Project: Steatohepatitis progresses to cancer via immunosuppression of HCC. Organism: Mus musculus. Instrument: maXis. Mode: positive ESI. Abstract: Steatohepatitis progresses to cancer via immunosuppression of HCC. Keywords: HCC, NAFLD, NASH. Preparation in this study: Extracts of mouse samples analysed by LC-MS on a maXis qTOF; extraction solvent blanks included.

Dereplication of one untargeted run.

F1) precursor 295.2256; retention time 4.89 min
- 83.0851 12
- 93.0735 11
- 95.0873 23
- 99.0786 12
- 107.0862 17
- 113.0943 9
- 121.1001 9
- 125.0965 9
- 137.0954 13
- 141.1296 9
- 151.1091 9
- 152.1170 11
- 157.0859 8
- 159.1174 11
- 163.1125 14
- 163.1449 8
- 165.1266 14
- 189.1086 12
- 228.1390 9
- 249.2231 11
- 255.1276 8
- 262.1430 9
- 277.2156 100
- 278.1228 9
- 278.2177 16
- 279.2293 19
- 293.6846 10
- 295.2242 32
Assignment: Fragments: 277.2156 C18H29O2+, 107.0862 C8H11+. The ion is C18H31O3+. Confidence 1.00.

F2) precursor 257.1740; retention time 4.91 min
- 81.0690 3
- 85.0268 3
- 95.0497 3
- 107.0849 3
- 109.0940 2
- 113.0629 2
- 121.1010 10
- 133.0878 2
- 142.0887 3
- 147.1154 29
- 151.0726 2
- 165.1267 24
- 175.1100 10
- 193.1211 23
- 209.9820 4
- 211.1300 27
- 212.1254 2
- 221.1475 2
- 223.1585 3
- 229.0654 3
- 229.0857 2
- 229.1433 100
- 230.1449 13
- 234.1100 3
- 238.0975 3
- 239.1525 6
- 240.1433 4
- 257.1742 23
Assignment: Assigned ions: 229.1433 C12H21O4+, 147.1154 C11H15+. Likely formula C14H24O4 ([M+H]+, ion C14H25O4+). Confidence 0.92.
Possible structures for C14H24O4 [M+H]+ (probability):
- CCOC(=O)CCCCCCCC1CCC(=O)O1 (in silico) (19%)
- other (81%)

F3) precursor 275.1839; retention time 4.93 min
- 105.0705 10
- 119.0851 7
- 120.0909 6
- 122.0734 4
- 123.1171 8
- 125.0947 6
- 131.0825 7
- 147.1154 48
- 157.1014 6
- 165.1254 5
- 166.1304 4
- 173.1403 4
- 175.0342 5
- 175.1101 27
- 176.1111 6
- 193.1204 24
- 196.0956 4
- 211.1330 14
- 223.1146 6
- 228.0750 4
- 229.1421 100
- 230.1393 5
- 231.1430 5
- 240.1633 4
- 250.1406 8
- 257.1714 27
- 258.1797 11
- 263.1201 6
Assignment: Fragment formulas: 229.1421 C12H21O4+, 147.1154 C11H15+. Likely formula C14H26O5 ([M+H]+, ion C14H27O5+). Confidence 0.82.
Possible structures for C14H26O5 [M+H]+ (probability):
- 12-ethoxy-3-hydroxy-12-oxododecanoic acid, CCOC(=O)CCCCCCCCC(O)CC(=O)O (21%)
- dimethyl 2-(3-hydroxypropyl)nonanedioate, COC(=O)CCCCCCC(CCCO)C(=O)OC (11%)
- dimethyl 6-(hydroxymethyl)undecanedioate, COC(=O)CCCCC(CO)CCCCC(=O)OC (8%)
- 12,12-dimethoxy-9-oxododecanoic acid, COC(CCC(=O)CCCCCCCC(=O)O)OC (7%)
- other (53%)

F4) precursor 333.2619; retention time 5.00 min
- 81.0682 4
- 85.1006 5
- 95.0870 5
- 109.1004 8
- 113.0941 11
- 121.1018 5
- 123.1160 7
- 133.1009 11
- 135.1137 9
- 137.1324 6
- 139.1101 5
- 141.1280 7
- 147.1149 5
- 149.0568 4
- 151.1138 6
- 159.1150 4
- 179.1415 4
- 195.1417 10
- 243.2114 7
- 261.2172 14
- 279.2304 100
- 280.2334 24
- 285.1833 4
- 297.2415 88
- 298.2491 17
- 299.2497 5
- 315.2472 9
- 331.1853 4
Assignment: Fragment formulas: 297.2415 C18H33O3+, 279.2304 C18H31O2+, 243.2114 C18H27+, 133.1009 C10H13+, 123.1160 C9H15+, 109.1004 C8H13+. Likely formula C18H36O5 ([M+H]+, ion C18H37O5+). Class: Fatty Acyls. Confidence 0.96.

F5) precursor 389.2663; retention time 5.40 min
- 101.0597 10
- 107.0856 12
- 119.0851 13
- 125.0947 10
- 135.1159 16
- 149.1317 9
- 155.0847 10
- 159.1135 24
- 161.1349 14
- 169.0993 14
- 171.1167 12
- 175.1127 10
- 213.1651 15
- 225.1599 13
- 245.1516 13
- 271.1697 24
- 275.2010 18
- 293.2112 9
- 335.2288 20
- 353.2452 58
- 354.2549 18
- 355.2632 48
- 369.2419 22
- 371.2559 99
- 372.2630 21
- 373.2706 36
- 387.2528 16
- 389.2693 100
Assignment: Main product ions: 371.2559 C24H35O3+, 353.2452 C24H33O2+, 271.1697 C18H23O2+. The ion is C24H37O4+. Confidence 1.00.
Possible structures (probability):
- 3,12-Diketocholanic acid, CC(CCC(=O)O)C1CCC2C3CCC4CC(=O)CCC4(C)C3CC(=O)C12C as [M+H]+ (26%)
- CC(CCC(=O)OO)C1CCC2C3C(O)CC4CC(O)CCC4(C)C3CC(O)C12C as [M+H-2H2O]+ (8%)
- 3,6-Diketocholanic acid, CC(CCC(=O)O)C1CCC2C3CC(=O)C4CC(=O)CCC4(C)C3CCC12C as [M+H]+ (6%)
- 3,11-Dioxo-5beta-cholan-24-oic Acid, CC(CCC(=O)O)C1CCC2C3CCC4CC(=O)CCC4(C)C3C(=O)CC12C as [M+H]+ (3%)
- other (57%)

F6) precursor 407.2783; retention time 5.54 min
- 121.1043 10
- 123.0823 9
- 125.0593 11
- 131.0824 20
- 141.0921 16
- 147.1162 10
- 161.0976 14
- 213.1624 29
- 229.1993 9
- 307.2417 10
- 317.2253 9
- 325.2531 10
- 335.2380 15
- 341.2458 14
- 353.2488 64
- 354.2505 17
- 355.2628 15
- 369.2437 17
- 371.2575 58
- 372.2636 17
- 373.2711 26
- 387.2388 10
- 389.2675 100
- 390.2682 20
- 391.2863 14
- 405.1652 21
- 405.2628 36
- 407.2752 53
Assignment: Assigned ions: 389.2675 C24H37O4+, 371.2575 C24H35O3+, 353.2488 C24H33O2+, 213.1624 C16H21+. The ion is C24H39O5+. Confidence 0.99.

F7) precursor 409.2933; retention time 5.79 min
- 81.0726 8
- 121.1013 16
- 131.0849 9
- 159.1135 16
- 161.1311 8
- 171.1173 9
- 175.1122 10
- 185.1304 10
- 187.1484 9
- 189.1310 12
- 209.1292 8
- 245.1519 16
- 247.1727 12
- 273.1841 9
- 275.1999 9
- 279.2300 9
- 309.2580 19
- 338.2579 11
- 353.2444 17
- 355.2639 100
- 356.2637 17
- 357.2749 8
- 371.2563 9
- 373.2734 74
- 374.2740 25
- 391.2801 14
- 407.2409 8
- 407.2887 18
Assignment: Fragments: 373.2734 C24H37O3+, 355.2639 C24H35O2+. The ion is C24H41O5+. Class: Steroids and steroid derivatives. Confidence 1.00.
Possible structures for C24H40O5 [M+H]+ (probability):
- cholic acid, CC(CCC(=O)O)C1CCC2C3C(O)CC4CC(O)CCC4(C)C3CC(O)C12C (7%)
- Muricholic acid, CC(CCC(=O)O)C1CCC2C3C(O)C(O)C4CC(O)CCC4(C)C3CCC12C (4%)
- other (89%)

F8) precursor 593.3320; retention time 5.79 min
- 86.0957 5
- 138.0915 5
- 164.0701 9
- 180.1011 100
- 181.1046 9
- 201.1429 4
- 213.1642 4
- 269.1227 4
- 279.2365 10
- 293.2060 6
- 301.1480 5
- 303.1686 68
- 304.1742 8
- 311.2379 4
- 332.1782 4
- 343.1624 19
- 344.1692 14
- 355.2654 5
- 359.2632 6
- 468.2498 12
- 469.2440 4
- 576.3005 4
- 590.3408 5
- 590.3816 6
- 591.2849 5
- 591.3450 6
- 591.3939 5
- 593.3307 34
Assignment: Peaks explained: 303.1686 C17H23N2O3+, 279.2365 C12H31N4O3+, 180.1011 C10H14NO2+, 164.0701 C9H10NO2+. Likely formula C33H44N4O6 ([M+H]+, ion C33H45N4O6+). Class: Tetrapyrroles and derivatives. Confidence 0.93.
Possible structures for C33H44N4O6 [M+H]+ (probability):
- Urobilinogen, CCC1=C(C)C(Cc2[nH]c(Cc3[nH]c(CC4NC(=O)C(C)=C4CC)c(C)c3CCC(=O)O)c(CCC(=O)O)c2C)NC1=O (47%)
- CCC1=C(C)C(Cc2[nH]c(Cc3[nH]c(CC4NC(=O)C(CC)=C4C)c(C)c3CCC(=O)O)c(CCC(=O)O)c2C)NC1=O (14%)
- other (39%)
